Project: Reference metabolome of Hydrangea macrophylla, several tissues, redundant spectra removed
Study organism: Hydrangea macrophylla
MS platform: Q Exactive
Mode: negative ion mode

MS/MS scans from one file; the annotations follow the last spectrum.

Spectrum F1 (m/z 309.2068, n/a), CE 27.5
151.1119 [0.05]
247.2066 [0.08] C17H27O- (CH2O3 lost)
291.1964 [1.00] C18H27O3- (H2O lost)
292.1995 [0.07]
309.2067 [0.66] precursor
Spectrum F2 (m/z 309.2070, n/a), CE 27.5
57.0331 [0.02]
59.0124 [0.04]
96.9590 [0.08]
125.0958 [0.03]
139.1117 [0.05]
167.1067 [0.03]
169.1222 [0.04]
183.1017 [0.02]
193.1594 [0.05] C13H21O- (C5H8O3 lost)
247.2062 [0.07]
273.1857 [0.03] C18H25O2- (2 H2O lost)
291.1966 [0.33] C18H27O3- (H2O lost)
292.1999 [0.03]
309.2067 [1.00] precursor
Spectrum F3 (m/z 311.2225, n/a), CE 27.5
195.1383 [0.02]
293.2121 [0.66] C18H29O3- (H2O lost)
294.2155 [0.05]
311.2226 [1.00] precursor
Spectrum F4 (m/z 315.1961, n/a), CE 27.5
59.0125 [0.03]
269.1543 [0.05]
285.1857 [0.85] C19H25O2- (CH2O lost)
286.1892 [0.05]
297.1857 [0.31]
298.1892 [0.03]
315.1959 [1.00] precursor
Spectrum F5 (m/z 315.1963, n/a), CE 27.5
199.1126 [0.01]
227.1069 [0.03]
281.1542 [0.01]
283.1703 [0.05] C19H23O2- (CH4O lost)
297.1859 [0.37] C20H25O2- (H2O lost)
298.1894 [0.03]
315.1959 [1.00] precursor
Spectrum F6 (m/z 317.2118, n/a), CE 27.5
73.0282 [0.02]
243.1750 [0.31]
244.1787 [0.03]
271.2065 [0.56] C19H27O- (CH2O2 lost)
272.2094 [0.04]
299.2009 [0.06]
301.1800 [0.02]
317.2117 [1.00] precursor
Spectrum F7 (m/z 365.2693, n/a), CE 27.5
85.0646 [0.03]
199.1333 [0.01]
261.1859 [0.01] C17H25O2- (C5H12O2 lost)
279.1963 [0.19] C17H27O3- (C5H10O lost)
280.2005 [0.01]
347.2585 [0.06]
363.2533 [0.01]
365.2692 [1.00] precursor
Spectrum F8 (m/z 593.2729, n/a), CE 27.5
78.9577 [0.90]
96.9683 [0.20]
152.9948 [0.77]
223.0006 [0.03]
241.0113 [0.42]
277.2169 [0.63]
278.2208 [0.05]
315.0485 [0.14] C9H16O10P-
413.2090 [0.08]
593.2725 [1.00] precursor
Spectrum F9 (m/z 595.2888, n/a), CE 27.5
78.9577 [0.83]
96.9684 [0.16]
152.9948 [0.67]
209.1175 [0.03]
241.0115 [0.37]
279.2328 [0.71] C18H31O2-
280.2359 [0.06]
315.0489 [0.11] C9H16O10P-
415.2253 [0.07] C21H36O6P- (C6H12O6 lost)
595.2887 [1.00] precursor

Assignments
F1 (309.2068): Composition C18H29O4-; not identified further.
F2 (309.2070): Composition C18H29O4-; not identified further.
F3 (311.2225): Composition C18H31O4-; not identified further.
F4 (315.1961): Ion C20H27O3-, likely [M-H]- of C20H28O3; structure open.
F5 (315.1963): Ion C20H27O3-, likely [M-H]- of C20H28O3; structure open.
Candidates for C20H28O3 [M-H]-, with the chance of each: Taxodone, CC(C)C1=CC2=CC(O)C3C(C)(C)CCCC3(C)C2=C(O)C1=O: 0.13 | Hypargenin e, CC(C)c1ccc2c(c1O)CC(O)C1C(C)(C)CCC(=O)C21C: 0.04 | CC(C)c1cc2c(cc1OO)C1(C)CCCC(C)(C)C1C(=O)C2: 0.03 | none of these: 0.80
F6 (317.2118): Composition C20H29O3-; not identified further.
F7 (365.2693): Composition C22H37O4-; not identified further.
F8 (593.2729): [M-H]- of LPI 18:3, C27H47O12P (rule-based lipid annotation).
F9 (595.2888): LPI 18:2, C27H49O12P, [M-H]-; lysophosphatidylinositol by its class-specific fragments.
